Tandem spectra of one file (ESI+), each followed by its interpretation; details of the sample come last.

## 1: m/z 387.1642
99.0438   105 C5H7O2+
109.1011   226 C8H13+
133.1012   81 C10H13+
137.0959   859 C9H13O+
143.0855   98 C11H11+
147.0798   132 C10H11O+
153.0177   193 C7H5O4+
161.0958   999 C11H13O+
165.0908   531 C10H13O2+
167.0704   80 C9H11O3+
179.1059   112 C11H15O2+
189.0908   259 C12H13O2+
207.1012   126 C12H15O3+
316.1294   67
-> The ion is C18H27O9+. Confidence 1.00. Observed at 8.3 min.

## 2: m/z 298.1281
69.0335   513 C4H5O+
97.0284   47 C5H5O2+
107.0493   72 C7H7O+
127.0387   999 C6H7O3+
131.0853   159 C10H11+
151.0388   88 C8H7O3+
153.0182   604 C7H5O4+
159.0805   227 C11H11O+
177.0549   61 C10H9O3+
187.0759   217 C12H11O2+
207.0661   48
219.1012   152 C13H15O3+ (loss of CH5NO3)
221.0808   78 C12H13O4+ (loss of C2H7NO2)
263.0910   505 C14H15O5+ (loss of H2O + NH3)
-> Likely formula C14H16O6 ([M+NH4]+, ion C14H20NO6+). Confidence 0.96. Observed at 8.4 min.

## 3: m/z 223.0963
77.0385   78 C6H5+
95.0490   361 C6H7O+
97.9685   30
113.9636   62
123.0438   372 C7H7O2+
140.0466   104 C7H8O3+•
141.9583   75
149.0231   999 C8H5O3+ (loss of C4H10O)
150.0266   54
155.0700   431 C8H11O3+ (loss of C4H4O)
163.0385   29
177.0541   102 C10H9O3+ (loss of C2H6O)
183.0650   234 C9H11O4+ (loss of C3H4)
208.0366   30
-> Likely formula C12H14O4 ([M+H]+, ion C12H15O4+). Confidence 0.99. Observed at 8.4 min.
Possible structures for C12H14O4 [M+H]+ (probability): Diethyl phthalate, CCOC(=O)c1ccccc1C(=O)OCC, p=36%; something else, p=64%

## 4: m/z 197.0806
73.0284   75 C3H5O2+
81.0698   75 C6H9+
91.0542   111 C7H7+
95.0853   65
109.0647   333 C7H9O+ (loss of C3H4O3)
113.9635   70
125.0595   265 C7H9O2+ (loss of C3H4O2)
133.0283   142
137.0596   999 C8H9O2+ (loss of C2H4O2)
151.0388   470 C8H7O3+ (loss of C2H6O)
153.0544   94
165.0544   213 C9H9O3+ (loss of CH4O)
179.0702   200 C10H11O3+ (loss of H2O)
197.0807   193 C10H13O4+ (precursor)
-> Level 3: related to the [M+H]+ ion of 1-(2,4-dihydroxy-5-methylphenyl)-2-(4-methylphenoxy)ethanone, Cc1ccc(OCC(=O)c2cc(C)c(O)cc2O)cc1, with -C6H4 (-76.0313 Da). Ion C10H13O4+, neutral C10H12O4. Treat the relationship as a lead only. Observed at 8.4 min.

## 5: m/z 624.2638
109.0647   73 C7H9O+
133.0282   62 C8H5O2+
137.0595   399 C8H9O2+
149.0595   23
161.0594   25
163.0386   28
165.0544   368 C9H9O3+
167.0700   56 C9H11O3+
177.0545   34
197.0805   999 C10H13O4+
198.0840   45
209.0805   29
235.0963   26
331.1167   94 C18H19O6+
-> Likely formula C30H38O13 ([M+NH4]+, ion C30H42NO13+). Class: Dibenzylbutane lignans. Confidence 0.99. Observed at 8.4 min.

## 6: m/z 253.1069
101.0596   934 C5H9O2+
117.0698   435 C9H9+
133.0283   366 C8H5O2+
145.0645   999 C10H9O+
173.0593   503 C11H9O2+ (loss of C2H8O3)
175.0754   146 C11H11O2+ (loss of C2H6O3)
205.0858   429 C12H13O3+ (loss of CH4O2)
207.0645   93 C11H11O4+ (loss of C2H6O)
210.0543   104
217.0864   96 C13H13O3+ (loss of 2 H2O)
223.0961   149 C12H15O4+ (loss of CH2O)
235.0589   106
235.0957   475 C13H15O4+ (loss of H2O)
237.0394   318
-> Likely formula C13H16O5 ([M+H]+, ion C13H17O5+). Confidence 0.94. Observed at 8.4 min.

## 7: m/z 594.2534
107.0488   57 C7H7O+
109.0646   61 C7H9O+
133.0281   69 C8H5O2+
135.0437   158 C8H7O2+
137.0594   425 C8H9O2+
149.0595   132 C9H9O2+
165.0543   368 C9H9O3+
167.0699   455 C9H11O3+
177.0543   39
197.0804   999 C10H13O4+
198.0839   45
209.0801   38
301.1057   78 C17H17O5+
331.1169   38
-> Likely formula C29H36O12 ([M+NH4]+, ion C29H40NO12+). Confidence 0.99. Observed at 8.5 min.

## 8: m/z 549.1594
69.0335   12
81.0331   44 C5H5O+
85.0282   14
97.0281   61 C5H5O2+
109.0286   23
127.0386   81 C6H7O3+
153.0179   999 C7H5O4+
153.0695   128 C12H9+
154.0210   15
171.0284   126 C7H7O5+
171.0800   110 C12H11O+
199.0750   504 C13H11O2+
200.0791   24
297.0600   74 C13H13O8+
-> The ion is C26H29O13+. Confidence 0.93. Observed at 8.5 min.

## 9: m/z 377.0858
93.0698   26
121.0643   43 C8H9O+
137.0598   39
149.0596   135 C9H9O2+
153.0177   44 C7H5O4+
166.0625   123 C9H10O3+•
167.0698   40 C9H11O3+
175.0743   31
177.0542   80 C10H9O3+
181.0496   99 C9H9O4+
181.0853   224 C10H13O3+
193.0489   24
197.0077   999 C8H5O6+
359.0757   115 C18H15O8+ (loss of H2O)
-> Ion formula probably C18H17O9+. Confidence 0.68. Observed at 8.5 min.

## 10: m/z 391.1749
71.0855   41 C5H11+
137.0597   47 C8H9O2+
149.0230   999 C8H5O3+
153.0183   47 C7H5O4+
153.0542   33
161.0594   466 C10H9O2+
161.0960   85 C11H13O+
163.0751   30
167.0701   157 C9H11O3+
181.0497   32
181.0862   91 C10H13O3+
189.0909   586 C12H13O2+
191.0702   42 C11H11O3+
207.1013   195 C12H15O3+
-> Likely formula C21H26O7 ([M+H]+, ion C21H27O7+). Confidence 0.95. Observed at 8.5 min.

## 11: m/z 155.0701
67.0542   74 C5H7+ (loss of C3H4O3)
72.9370   209
77.0384   155 C6H5+ (loss of C2H6O3)
81.0697   36
95.0490   999 C6H7O+ (loss of C2H4O2)
95.0854   45
96.0524   55
109.1011   68
113.9635   539
123.0438   389 C7H7O2+ (loss of CH4O)
124.0475   29
127.9791   37
140.0466   71
155.0699   128 C8H11O3+ (precursor)
-> Likely formula C8H10O3 ([M+H]+, ion C8H11O3+). Confidence 0.99. Observed at 8.6 min.
Possible structures for C8H10O3 [M+H]+ (probability): Syringol, COc1cccc(OC)c1O, p=22%; something else, p=78%

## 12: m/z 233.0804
109.0283   13
111.0442   45 C6H7O2+
141.0701   50 C11H9+ (loss of C2H4O4)
145.0648   55 C10H9O+ (loss of C3H4O3)
155.0704   62
169.0649   128 C12H9O+ (loss of CH2O2 + H2O)
173.0807   113
197.0596   999 C13H9O2+ (loss of 2 H2O)
198.0636   74
214.0590   16
215.0709   40 C13H11O3+ (loss of H2O)
217.1073   249
217.1274   15
233.0803   16 C13H13O4+ (precursor)
-> Likely formula C13H12O4 ([M+H]+, ion C13H13O4+). Confidence 0.82. Observed at 8.6 min.
Possible structures for C13H12O4 [M+H]+ (probability): 2-hydroxy-3-naphthalen-1-yloxypropanoic acid, O=C(O)C(O)COc1cccc2ccccc12, p=15%; something else, p=85%

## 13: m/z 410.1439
69.0334   27
85.0282   146 C4H5O2+
97.0281   26
109.0285   27
127.0387   25
137.0596   32
149.0597   13
153.0185   30
167.0697   16
177.0544   10
185.0595   14
213.0542   999 C13H9O3+
214.0572   46
231.0644   124 C13H11O4+
-> Likely formula C19H20O9 ([M+NH4]+, ion C19H24NO9+). Confidence 0.98. Observed at 8.6 min.

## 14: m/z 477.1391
69.0335   38
81.0334   25
85.0283   50 C4H5O2+
97.0283   120 C5H5O2+
99.0438   11
109.0283   24
117.0697   30
127.0388   72 C6H7O3+
145.0646   207 C10H9O+
153.0180   999 C7H5O4+
154.0213   32
171.0285   108 C7H7O5+
297.0594   27
-> The ion is C23H25O11+. Confidence 1.00. Observed at 8.6 min.

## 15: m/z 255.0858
140.0467   36
149.0601   39 C9H9O2+
153.0544   41 C8H9O3+
155.0707   29
163.0745   70 C10H11O2+ (loss of C2H4O4)
167.0701   91 C9H11O3+ (loss of C3H4O3)
168.0783   109
177.0544   90 C10H9O3+ (loss of C2H6O3)
181.0492   194
191.0698   32 C11H11O3+ (loss of CH2O2 + H2O)
196.0729   36
209.0803   398 C11H13O4+ (loss of CH2O2)
237.0749   999 C12H13O5+ (loss of H2O)
238.0782   29
-> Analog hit: 5-(3,4-Dihydroxybenzyl)-4,5-dihydrofuran-2(3H)-one | O=C1CCC(Cc2ccc(O)c(O)c2)O1 | [M+H]+ | delta +46.0055 | +CH2O2. So [M+H]+ of C12H14O6. The link is tentative. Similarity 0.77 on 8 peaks. Observed at 8.6 min.

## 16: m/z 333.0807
81.0334   52 C5H5O+
85.0284   42 C4H5O2+
109.0283   37
127.0387   107 C6H7O3+
137.0595   217 C8H9O2+
145.0644   38
146.0678   42
153.0180   999 C7H5O4+
154.0214   45
167.0700   217 C9H11O3+
169.0492   128 C8H9O4+
170.0526   98
171.0286   100 C7H7O5+
297.0608   33
-> Likely formula C13H16O10 ([M+H]+, ion C13H17O10+). Confidence 0.95. Observed at 8.7 min.

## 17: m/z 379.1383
123.0438   260 C7H7O2+
131.0490   198 C9H7O+
137.0596   377 C8H9O2+
149.0597   58 C9H9O2+
163.0752   160 C10H11O2+
167.0700   159 C9H11O3+
179.0700   187 C10H11O3+
181.0493   759 C9H9O4+
193.0855   51 C11H13O3+
207.0649   999 C11H11O4+
208.0684   55
241.0860   55 C15H13O3+
273.1120   61 C16H17O4+
301.1065   89 C17H17O5+ (loss of C2H6O3)
-> The ion is C19H23O8+. Confidence 1.00. Observed at 8.7 min.

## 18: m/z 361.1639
123.0439   172 C7H7O2+
131.0491   161 C9H7O+
137.0593   624 C8H9O2+
149.0593   184 C9H9O2+
151.0751   637 C9H11O2+
161.0594   543 C10H9O2+
163.0748   384 C10H11O2+
167.0698   999 C9H11O3+
181.0489   166 C9H9O4+
189.0906   859 C12H13O2+
207.1013   198 C12H15O3+
227.1060   229 C15H15O2+
255.1011   230 C16H15O3+
285.1107   146
-> The ion is C20H25O6+. Confidence 1.00. Observed at 8.7 min.

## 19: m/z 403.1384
91.9994   52
107.0490   75 C7H7O+
135.0437   200 C8H7O2+
149.0445   52 C5H9O5+
149.0591   102 C9H9O2+
151.0387   59 C8H7O3+
153.0536   80 C8H9O3+
167.0704   367 C9H11O3+
171.1387   54
181.0497   84 C9H9O4+
237.0753   999 C12H13O5+
238.0808   57
276.7023   58
361.2429   61
-> Likely formula C21H22O8 ([M+H]+, ion C21H23O8+). Confidence 0.72. Observed at 8.7 min.

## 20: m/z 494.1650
69.0335   16
81.0334   28 C5H5O+
85.0283   25 C4H5O2+
97.0283   49 C5H5O2+
109.0283   22 C6H5O2+
117.0697   16 C9H9+
127.0388   77 C6H7O3+
145.0646   86 C10H9O+
153.0179   999 C7H5O4+
154.0212   34
171.0285   165 C7H7O5+
297.0599   114 C13H13O8+
315.0702   47 C13H15O9+
-> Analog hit: 5,8-dihydroxy-4-oxo-1,2,3,4-tetrahydro-1-naphthalenyl 6-o-(3,4,5-trihydroxybenzoyl)-beta-d-glucopyranoside | O=C(OCC1OC(OC2CCC(=O)c3c(O)ccc(O)c32)C(O)C(O)C1O)c1cc(O)c(O)c(O)c1 | [M+NH4]+ | delta -31.9898 | -O2. So [M+NH4]+ of C23H24O11. Suggests two oxygens fewer. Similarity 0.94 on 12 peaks. Observed at 8.7 min.

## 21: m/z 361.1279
123.0438   127 C7H7O2+
131.0490   147 C9H7O+
137.0595   522 C8H9O2+
151.0750   458 C9H11O2+
161.0595   389 C10H9O2+
163.0750   348 C10H11O2+
167.0701   999 C9H11O3+
181.0495   173 C9H9O4+
189.0908   630 C12H13O2+
207.0651   295 C11H11O4+
207.1016   153 C12H15O3+
227.1065   179 C15H15O2+
255.1014   178 C16H15O3+
285.1119   121 C17H17O4+ (loss of C2H4O3)
-> The ion is C19H21O7+. Confidence 0.99. Observed at 8.7 min.

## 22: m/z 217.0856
83.0490   74 C5H7O+
111.0439   172 C6H7O2+
129.0696   61 C10H9+ (loss of C3H4O3)
143.0852   132 C11H11+ (loss of C2H2O3)
153.0696   787 C12H9+ (loss of CH2O2 + H2O)
154.0728   52
155.0700   305
157.0647   108 C11H9O+ (loss of C2H4O2)
171.0801   999 C12H11O+ (loss of CH2O2)
172.0834   68
173.0806   252
199.0750   686 C13H11O2+ (loss of H2O)
200.0782   57
217.0857   81 C13H13O3+ (precursor)
-> Likely formula C13H12O3 ([M+H]+, ion C13H13O3+). Confidence 0.86. Observed at 8.8 min.

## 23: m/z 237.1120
89.0594   317 C4H9O2+
131.0492   115 C9H7O+
131.0856   244 C10H11+
151.0389   190 C8H7O3+ (loss of C5H10O)
159.0805   409 C11H11O+ (loss of C2H6O3)
161.0589   202 C10H9O2+ (loss of C3H8O2)
174.0667   166 C11H10O2+•
189.0910   999 C12H13O2+ (loss of CH4O2)
191.0338   215
191.0696   115 C11H11O3+ (loss of C2H6O)
201.0905   218 C13H13O2+ (loss of 2 H2O)
219.0288   288
219.0653   301
219.1012   972 C13H15O3+ (loss of H2O)
-> Likely formula C13H16O4 ([M+H]+, ion C13H17O4+). Confidence 0.94. Observed at 8.8 min.
Possible structures for C13H16O4 [M+H]+ (probability): COc1cc(C2OCC3COCC32)ccc1O, p=28%; COc1cc(C23COCC2COC3)ccc1O, p=14%; something else, p=58%

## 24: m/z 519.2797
95.0852   139 C7H11+
109.1011   469 C8H13+
119.0856   414 C9H11+
121.1013   108 C9H13+
133.1009   217 C10H13+
135.1166   984 C10H15+
137.0956   127 C9H13O+
145.0649   196 C10H9O+
167.0337   999 C8H7O4+
175.1480   786 C13H19+
177.0175   181 C9H5O4+
193.1584   753 C13H21O+
195.0286   843 C9H7O5+
211.1690   966 C13H23O2+
-> The ion is C25H43O11+. Confidence 0.94. Observed at 8.8 min.

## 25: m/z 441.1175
145.0646   453 C10H9O+
149.0594   240 C9H9O2+
153.0179   999 C7H5O4+
167.0698   541 C9H11O3+
177.0546   357 C10H9O3+
179.0698   109 C10H11O3+
181.0853   263 C10H13O3+
191.0700   371 C11H11O3+
192.0777   469 C11H12O3+•
197.0448   90 C9H9O5+
197.0802   107 C10H13O4+
203.0689   95
209.0807   132 C11H13O4+
313.1073   342 C18H17O5+
-> Ion formula probably C23H21O9+. Confidence 0.67. Observed at 8.8 min.

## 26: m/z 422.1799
121.0645   53 C8H9O+
137.0595   391 C8H9O2+
151.0752   29
155.0703   69 C8H11O3+
167.0700   334 C9H11O3+
168.0745   23
191.0696   104 C11H11O3+
227.0918   22
249.1116   121 C14H17O4+
286.1193   999 C17H18O4+•
287.1241   75
311.1269   23
315.1219   144 C18H19O5+
339.1221   195 C20H19O5+ (loss of CH9NO3)
-> Likely formula C21H24O8 ([M+NH4]+, ion C21H28NO8+). Confidence 0.94. Observed at 8.8 min.

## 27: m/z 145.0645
100.0756   32
103.9556   30
115.0540   5
117.0697   231 C9H9+ (loss of CO)
118.0731   8
121.9659   6
127.0541   52 C10H7+ (loss of H2O)
145.0646   999 C10H9O+ (precursor)
-> The ion is C10H9O+. Confidence 1.00. Observed at 8.9 min.

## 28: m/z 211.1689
85.0647   372 C5H9O+
99.0801   365 C6H11O+
109.1011   999 C8H13+
125.0961   364 C8H13O+ (loss of C5H10O)
127.0387   828
133.1012   372 C10H13+ (loss of C3H10O2)
135.1167   453 C10H15+ (loss of C3H8O2)
149.0596   598
153.0182   297
167.0699   352
171.0287   465
175.1478   435 C13H19+ (loss of 2 H2O)
193.1584   639 C13H21O+ (loss of H2O)
211.1690   381 C13H23O2+ (precursor)
-> The ion is C13H23O2+. Confidence 0.99. May be an in-source fragment of scan 24. Observed at 8.9 min.

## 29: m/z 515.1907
135.0436   88 C8H7O2+
137.0595   999 C8H9O2+
147.0437   85 C9H7O2+
149.0594   240 C9H9O2+
151.0387   480 C8H7O3+
165.0550   98 C9H9O3+
167.0699   135 C9H11O3+
177.0543   397 C10H9O3+
179.0700   154 C10H11O3+
195.0647   90 C10H11O4+
211.0752   96 C14H11O2+
271.0959   919 C16H15O4+
272.0997   87
273.1111   77 C16H17O4+
-> Likely formula C27H30O10 ([M+H]+, ion C27H31O10+). Confidence 0.93. Observed at 8.9 min.
Possible structures for C27H30O10 [M+H]+ (probability): COc1cc(C(CO)C(=O)c2ccc(OC(CO)C(O)c3ccc(O)c(OC)c3)c(OC)c2)ccc1O, p=39%; something else, p=61%

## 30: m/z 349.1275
137.0594   120 C8H9O2+
145.0645   90 C10H9O+
149.0593   326 C9H9O2+
151.0388   432 C8H7O3+
151.0752   98 C9H11O2+
153.0544   96 C8H9O3+
177.0543   999 C10H9O3+
181.0491   877 C9H9O4+
207.0646   454 C11H11O4+
211.0750   181 C14H11O2+
239.0696   97 C15H11O3+
243.1015   204 C15H15O3+
271.0948   197
303.1210   125
-> The ion is C18H21O7+. Confidence 1.00. Observed at 8.9 min.

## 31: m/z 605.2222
91.0542   50 C7H7+
109.0647   146 C7H9O+
133.0281   123 C8H5O2+
137.0595   783 C8H9O2+
153.0182   36
165.0544   563 C9H9O3+
167.0700   288 C9H11O3+
177.0543   35
181.0492   88 C9H9O4+
197.0806   999 C10H13O4+
198.0837   40
319.1168   81 C17H19O6+
331.1166   866 C18H19O6+
332.1190   63
-> Likely formula C30H36O13 ([M+H]+, ion C30H37O13+). Confidence 0.88. Observed at 8.9 min.

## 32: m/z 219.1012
89.0596   146
131.0854   182 C10H11+ (loss of C3H4O3)
141.0695   102 C11H9+ (loss of C2H6O3)
155.0855   200 C12H11+ (loss of CH2O2 + H2O)
157.0646   101 C11H9O+ (loss of C2H6O2)
159.0804   238 C11H11O+ (loss of C2H4O2)
172.0839   111
174.0675   291 C11H10O2+•
175.0753   107 C11H11O2+ (loss of C2H4O)
183.0803   641 C13H11O+ (loss of 2 H2O)
189.0909   999 C12H13O2+ (loss of CH2O)
190.0943   111
201.0910   443 C13H13O2+ (loss of H2O)
219.1012   790 C13H15O3+ (precursor)
-> The ion is C13H15O3+. Confidence 1.00. Observed at 8.9 min.

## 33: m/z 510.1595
81.0334   33 C5H5O+
85.0283   24 C4H5O2+
97.0283   45 C5H5O2+
109.0282   23 C6H5O2+
127.0388   70 C6H7O3+
137.0595   31 C8H9O2+
153.0180   999 C7H5O4+
154.0214   36
161.0595   118 C10H9O2+
167.0701   30
171.0285   161 C7H7O5+
181.0490   15
297.0601   127 C13H13O8+
315.0702   34 C13H15O9+
-> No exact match. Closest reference: 5,8-dihydroxy-4-oxo-1,2,3,4-tetrahydro-1-naphthalenyl 6-o-(3,4,5-trihydroxybenzoyl)-beta-d-glucopyranoside, O=C(OCC1OC(OC2CCC(=O)c3c(O)ccc(O)c32)C(O)C(O)C1O)c1cc(O)c(O)c(O)c1 ([M+NH4]+ 526.1555), shifted by -15.9949 (-O). That gives C23H24O12 ([M+NH4]+). Reads as one oxygen fewer (a deoxy form). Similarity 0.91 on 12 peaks. Observed at 8.9 min.

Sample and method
The study covers: Aspergillaceae sp., Meruliaceae sp.
MS platform: Q Exactive Plus
This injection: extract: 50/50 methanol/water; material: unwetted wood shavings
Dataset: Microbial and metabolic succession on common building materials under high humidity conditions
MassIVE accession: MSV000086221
